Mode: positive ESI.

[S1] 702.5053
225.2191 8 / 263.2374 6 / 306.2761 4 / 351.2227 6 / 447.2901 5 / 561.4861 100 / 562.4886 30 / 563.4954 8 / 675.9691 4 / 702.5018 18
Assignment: [M+H]+ of PE 33:2, C38H72NO8P (rule-based lipid annotation). Retention 12.1 min.
Peaks: 263.2374 C18H31O+ | 561.4861 C36H65O4+ | 702.5018 C38H73NO8P+ (precursor)

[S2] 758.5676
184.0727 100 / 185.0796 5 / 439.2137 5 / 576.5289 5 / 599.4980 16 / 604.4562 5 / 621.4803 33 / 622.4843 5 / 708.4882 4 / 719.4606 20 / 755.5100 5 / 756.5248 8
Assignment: Level 3: PC 34:2 | C42H80NO8P | [M+H]+. Retention 12.1 min.
Peaks: 184.0727 C5H15NO4P+

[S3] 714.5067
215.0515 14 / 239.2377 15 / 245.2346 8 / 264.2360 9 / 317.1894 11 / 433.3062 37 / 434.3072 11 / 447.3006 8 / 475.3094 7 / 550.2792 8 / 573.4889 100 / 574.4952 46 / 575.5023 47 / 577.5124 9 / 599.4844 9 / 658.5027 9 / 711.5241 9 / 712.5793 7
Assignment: [M+H]+ of PE 34:3, C39H72NO8P (rule-based lipid annotation). Retention 10.5 min.
Peaks: 239.2377 C16H31O+ | 317.1894 C23H25O+ | 433.3062 C23H46O5P+ | 573.4889 C37H65O4+ | 575.5023 C37H67O4+

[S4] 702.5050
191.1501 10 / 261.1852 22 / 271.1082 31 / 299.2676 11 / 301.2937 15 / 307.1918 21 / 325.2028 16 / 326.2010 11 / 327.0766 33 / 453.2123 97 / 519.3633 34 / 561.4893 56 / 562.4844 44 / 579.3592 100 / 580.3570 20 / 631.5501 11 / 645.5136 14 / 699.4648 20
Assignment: Fragments are those of a phosphatidylethanolamine. Mass fits PE 33:2, C38H72NO8P, as [M+H]+. Retention 11.0 min.
Peaks: 261.1852 C17H25O2+ | 271.1082 C13H20O4P+ | 325.2028 C21H27NO2+• | 561.4893 C36H65O4+ | 562.4844 C35H64NO4+

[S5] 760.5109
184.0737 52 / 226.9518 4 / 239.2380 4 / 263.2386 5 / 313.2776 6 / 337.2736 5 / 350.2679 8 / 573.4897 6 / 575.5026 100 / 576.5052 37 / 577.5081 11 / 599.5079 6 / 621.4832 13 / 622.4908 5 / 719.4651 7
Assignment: phosphatidylserine; PS 34:2; C40H74NO10P; [M+H]+. Retention 12.1 min.
Peaks: 337.2736 C21H37O3+ | 350.2679 C21H36NO3+ | 573.4897 C37H65O4+ | 575.5026 C37H67O4+ | 621.4832 C34H70O7P+

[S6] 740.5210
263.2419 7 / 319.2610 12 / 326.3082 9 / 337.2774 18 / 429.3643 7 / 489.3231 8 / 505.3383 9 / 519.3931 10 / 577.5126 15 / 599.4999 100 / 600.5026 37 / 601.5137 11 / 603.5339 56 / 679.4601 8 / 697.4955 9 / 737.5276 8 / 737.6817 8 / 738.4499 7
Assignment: [M+H]+ of PE 36:4, C41H74NO8P (rule-based lipid annotation). Retention 11.2 min.
Peaks: 337.2774 C24H35N+• | 599.4999 C39H67O4+ | 603.5339 C39H71O4+

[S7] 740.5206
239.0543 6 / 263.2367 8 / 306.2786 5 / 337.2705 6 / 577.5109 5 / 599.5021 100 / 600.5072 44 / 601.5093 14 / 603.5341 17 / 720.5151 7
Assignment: phosphatidylethanolamine; PE 36:4; C41H74NO8P; [M+H]+. Retention 12.1 min.
Peaks: 263.2367 C18H31O+ | 306.2786 C20H36NO+ | 599.5021 C39H67O4+ | 603.5341 C39H71O4+

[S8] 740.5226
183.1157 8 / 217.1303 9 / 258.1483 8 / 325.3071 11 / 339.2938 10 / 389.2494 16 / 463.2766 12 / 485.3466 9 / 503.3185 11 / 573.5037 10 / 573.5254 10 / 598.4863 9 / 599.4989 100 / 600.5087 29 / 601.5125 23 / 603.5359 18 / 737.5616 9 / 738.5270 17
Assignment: Fragments are those of a phosphatidylethanolamine. Mass fits PE 36:4, C41H74NO8P, as [M+H]+. Retention 11.2 min.
Peaks: 183.1157 C14H15+ | 258.1483 C16H20NO2+ | 573.5254 C38H69O3+ | 600.5087 C35H71NO4P+ | 603.5359 C39H71O4+

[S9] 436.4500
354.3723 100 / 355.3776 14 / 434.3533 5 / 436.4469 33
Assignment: Composition C29H58NO+; not identified further. Estimated probability 0.96. Retention 11.2 min.
Peaks: 354.3723 C23H48NO+ | 436.4469 C29H58NO+ (precursor)

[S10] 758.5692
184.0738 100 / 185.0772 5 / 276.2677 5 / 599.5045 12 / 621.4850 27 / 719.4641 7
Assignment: Lipid: PC 34:2 (C42H80NO8P, [M+H]+). Retention 10.3 min.
Peaks: 184.0738 C5H15NO4P+ | 276.2677 C19H34N+ | 599.5045 C39H67O4+

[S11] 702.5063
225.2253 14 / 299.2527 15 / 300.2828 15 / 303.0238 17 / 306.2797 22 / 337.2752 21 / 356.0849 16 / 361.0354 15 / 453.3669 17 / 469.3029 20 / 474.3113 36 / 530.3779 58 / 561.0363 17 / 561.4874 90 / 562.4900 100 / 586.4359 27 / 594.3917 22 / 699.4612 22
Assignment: PE 33:2, C38H72NO8P, [M+H]+; phosphatidylethanolamine by its class-specific fragments. Retention 10.7 min.
Peaks: 306.2797 C20H36NO+ | 561.4874 C36H65O4+ | 586.4359 C36H61NO3P+

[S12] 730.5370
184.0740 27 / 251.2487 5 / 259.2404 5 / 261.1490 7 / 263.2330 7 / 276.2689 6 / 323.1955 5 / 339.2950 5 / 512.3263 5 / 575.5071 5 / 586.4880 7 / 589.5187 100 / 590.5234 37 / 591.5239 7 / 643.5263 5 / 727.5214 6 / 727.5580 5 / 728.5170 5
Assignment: Composition C40H77NO8P+; not identified further. Likely class: Glycerophospholipids. Estimated probability 0.99. Retention 9.9 min.
Peaks: 184.0740 C5H15NO4P+ | 261.1490 C16H21O3+ | 276.2689 C19H34N+ | 589.5187 C38H69O4+

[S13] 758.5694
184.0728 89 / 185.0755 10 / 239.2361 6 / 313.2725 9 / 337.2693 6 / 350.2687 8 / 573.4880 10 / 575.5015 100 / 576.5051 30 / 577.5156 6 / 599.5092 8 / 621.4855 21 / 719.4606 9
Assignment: Fragments are those of a phosphatidylcholine. Mass fits PC 34:2, C42H80NO8P, as [M+H]+. Only the total of carbons and double bonds is known. Retention 12.1 min.
Peaks: 184.0728 C5H15NO4P+ | 239.2361 C16H31O+ | 313.2725 C19H37O3+ | 350.2687 C21H36NO3+ | 573.4880 C37H65O4+ | 575.5015 C37H67O4+

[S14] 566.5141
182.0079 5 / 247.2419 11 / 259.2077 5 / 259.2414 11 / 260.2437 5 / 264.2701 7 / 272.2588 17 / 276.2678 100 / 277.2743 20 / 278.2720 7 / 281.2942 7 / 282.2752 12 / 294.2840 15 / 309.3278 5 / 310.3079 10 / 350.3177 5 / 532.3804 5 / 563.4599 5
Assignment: Composition C35H68NO4+; not identified further. Estimated probability 0.93. Retention 10.4 min.
Peaks: 247.2419 C18H31+ | 259.2414 C19H31+ | 272.2588 C16H34NO2+ | 276.2678 C19H34N+

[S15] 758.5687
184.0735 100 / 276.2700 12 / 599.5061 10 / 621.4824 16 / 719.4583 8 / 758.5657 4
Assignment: Fragments are those of a phosphatidylcholine. Mass fits PC 34:2, C42H80NO8P, as [M+H]+. Retention 10.3 min.
Peaks: 184.0735 C5H15NO4P+ | 621.4824 C34H70O7P+ | 758.5657 C42H81NO8P+ (precursor)

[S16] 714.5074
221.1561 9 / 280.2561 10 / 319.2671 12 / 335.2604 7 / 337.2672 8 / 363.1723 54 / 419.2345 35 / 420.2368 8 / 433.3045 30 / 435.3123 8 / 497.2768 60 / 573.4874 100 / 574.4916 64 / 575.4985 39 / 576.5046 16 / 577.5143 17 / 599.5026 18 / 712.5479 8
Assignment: [M+H]+ of PE 34:3, C39H72NO8P (rule-based lipid annotation). Retention 10.4 min.
Peaks: 573.4874 C37H65O4+

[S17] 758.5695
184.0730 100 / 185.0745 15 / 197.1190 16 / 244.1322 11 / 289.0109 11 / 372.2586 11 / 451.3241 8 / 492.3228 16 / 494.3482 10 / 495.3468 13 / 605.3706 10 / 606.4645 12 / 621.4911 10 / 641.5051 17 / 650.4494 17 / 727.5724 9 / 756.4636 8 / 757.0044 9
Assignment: Fragments are those of a phosphatidylcholine. Mass fits PC 34:2, C42H80NO8P, as [M+H]+. Retention 11.7 min.
Peaks: 184.0730 C5H15NO4P+ | 197.1190 C14H15N+• | 244.1322 C15H18NO2+ | 495.3468 C28H50NO4P+• | 606.4645 C40H62O4+• | 641.5051 C41H70O3P+

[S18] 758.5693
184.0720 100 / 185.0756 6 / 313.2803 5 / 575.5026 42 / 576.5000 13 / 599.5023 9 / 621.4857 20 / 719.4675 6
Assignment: Fragments are those of a phosphatidylcholine. Mass fits PC 34:2, C42H80NO8P, as [M+H]+. Retention 12.1 min.
Peaks: 184.0720 C9H12O4+• | 575.5026 C37H67O4+ | 576.5000 C36H66NO4+ | 599.5023 C39H67O4+

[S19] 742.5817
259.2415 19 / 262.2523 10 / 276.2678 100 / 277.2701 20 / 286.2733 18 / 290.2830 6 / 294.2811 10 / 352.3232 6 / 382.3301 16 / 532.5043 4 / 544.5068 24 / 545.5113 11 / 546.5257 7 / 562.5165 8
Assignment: Lipid HexCer 36:2;O3 (C42H79NO9, [M+H]+); chains and positions are not fixed. Estimated probability 0.95. Retention 9.9 min.
Peaks: 259.2415 C19H31+ | 262.2523 C18H32N+ | 276.2678 C19H34N+ | 286.2733 C17H36NO2+ | 290.2830 C20H36N+ | 382.3301 C23H44NO3+ | 544.5068 C36H66NO2+ | 546.5257 C36H68NO2+ | 562.5165 C36H68NO3+

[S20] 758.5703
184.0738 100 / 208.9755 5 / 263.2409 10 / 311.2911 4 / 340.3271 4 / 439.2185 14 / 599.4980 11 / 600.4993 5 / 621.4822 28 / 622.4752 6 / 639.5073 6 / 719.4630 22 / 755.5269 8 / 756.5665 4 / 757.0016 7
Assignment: Lipid: PC 34:2 (C42H80NO8P, [M+H]+). Only the total of carbons and double bonds is known. Retention 12.1 min.
Peaks: 184.0738 C5H15NO4P+ | 621.4822 C34H70O7P+

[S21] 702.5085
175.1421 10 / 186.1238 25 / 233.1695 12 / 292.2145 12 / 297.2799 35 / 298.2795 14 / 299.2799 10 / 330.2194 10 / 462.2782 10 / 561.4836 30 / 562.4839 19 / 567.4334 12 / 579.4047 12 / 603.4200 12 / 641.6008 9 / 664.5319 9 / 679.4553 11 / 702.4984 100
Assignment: PE 33:2, C38H72NO8P, [M+H]+; phosphatidylethanolamine by its class-specific fragments. Retention 11.9 min.
Peaks: 297.2799 C19H37O2+ | 330.2194 C17H33NO3P+ | 562.4839 C35H64NO4+ | 702.4984 C38H73NO8P+ (precursor)

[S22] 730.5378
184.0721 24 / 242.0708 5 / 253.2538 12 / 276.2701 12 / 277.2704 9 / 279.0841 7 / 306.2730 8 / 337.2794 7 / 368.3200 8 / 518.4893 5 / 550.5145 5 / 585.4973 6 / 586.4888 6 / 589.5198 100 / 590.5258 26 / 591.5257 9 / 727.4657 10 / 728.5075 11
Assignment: Composition C40H77NO8P+; not identified further. Likely class: Glycerophospholipids. Estimated probability 0.99. Retention 9.8 min.
Peaks: 184.0721 C9H12O4+• | 585.4973 C35H70O4P+ | 589.5198 C38H69O4+

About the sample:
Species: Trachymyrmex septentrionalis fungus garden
MS platform: maXis
Study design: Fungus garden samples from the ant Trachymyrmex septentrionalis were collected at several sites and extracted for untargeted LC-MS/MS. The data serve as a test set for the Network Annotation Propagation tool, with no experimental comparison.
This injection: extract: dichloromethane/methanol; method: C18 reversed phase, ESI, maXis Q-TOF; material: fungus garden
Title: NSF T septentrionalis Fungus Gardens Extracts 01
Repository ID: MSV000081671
